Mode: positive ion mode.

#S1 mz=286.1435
286.1461=1.00 (C17H20NO3+ (precursor))
201.0552=0.72 (C12H9O3+ (piece *C(=O)C=CC=Cc1ccc2c(c1)OCO2))
115.0546=0.19 (C9H7+ (C8H13NO3 lost))
135.0450=0.11 (C8H7O2+ (C9H13NO lost))
143.0487=0.11 (C10H7O+ (C7H13NO2 lost))
171.0385=0.07
135.0556=0.04
-> [M+H]+ of Piperine (C17H19NO3); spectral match. O=C(C=CC=Cc1ccc2c(c1)OCO2)N1CCCCC1. (Alkaloids and derivatives). Eluted at 0.6 min.

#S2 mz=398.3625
398.3630=1.00 (C24H48NO3+ (precursor))
100.1118=0.80 (C6H14N+)
88.1109=0.26
83.0857=0.25 (C6H11+)
-> Composition C24H48NO3+; not identified further. Eluted at 0.9 min.

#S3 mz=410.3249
357.2787=1.00 (C24H37O2+ (2 H2O + NH3 lost))
393.2586=0.31
309.2065=0.16 (C18H29O4+ (C6H15N lost))
349.9814=0.04
-> Composition C24H44NO4+; not identified further. Likely class: Steroids and steroid derivatives. Eluted at 0.7 min.
Candidates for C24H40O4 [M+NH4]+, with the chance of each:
Hyodeoxycholic acid, CC(CCC(=O)O)C1CCC2C3CC(O)C4CC(O)CCC4(C)C3CCC12C (27%)
none of these (73%)

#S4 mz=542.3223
542.3210=1.00 (C28H49NO7P+ (precursor))
524.3127=0.14 (C28H47NO6P+ (H2O lost))
184.0738=0.12 (C5H15NO4P+)
524.3255=0.04
104.1068=0.02 (C5H14NO+)
124.9957=0.01
-> LPC 20:5, C28H48NO7P, [M+H]+; lysophosphatidylcholine by its class-specific fragments. Eluted at 0.9 min.

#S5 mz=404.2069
387.1811=1.00 (C22H27O6+ (NH3 lost))
404.2095=0.29 (C22H30NO6+ (precursor))
105.0708=0.20 (C8H9+)
121.0653=0.15 (C8H9O+)
267.1239=0.14 (C14H19O5+ (C8H11NO lost))
369.1773=0.05
281.1037=0.05
-> C22H30NO6+; most likely C22H26O6 as [M+NH4]+. No structure assigned. Eluted at 0.5 min.
Candidates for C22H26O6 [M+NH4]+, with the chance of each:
Cc1ccc(C2OC3COC(c4ccc(C)cc4)OC3C(C(O)CO)O2)cc1 (47%)
Cc1cccc(C2OC3COC(c4cccc(C)c4)OC3C(C(O)CO)O2)c1 (6%)
Cc1ccccc1C1OC2COC(c3ccccc3C)OC2C(C(O)CO)O1 (5%)
Cc1ccc(C2OCC(C3OC(c4ccc(C)cc4)OC3C(O)CO)O2)cc1 (4%)
none of these (38%)

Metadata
Study design: Rats selectively bred for low (LCR) or high (HCR) running capacity were sampled at rest or after 10 minutes of exercise. Mitochondria isolated from gastrocnemius muscle were profiled by lipidomics-style LC-MS. The design compares exercise versus rest and the two lines.
Method: positive mode
Run type: pooled QC
Project: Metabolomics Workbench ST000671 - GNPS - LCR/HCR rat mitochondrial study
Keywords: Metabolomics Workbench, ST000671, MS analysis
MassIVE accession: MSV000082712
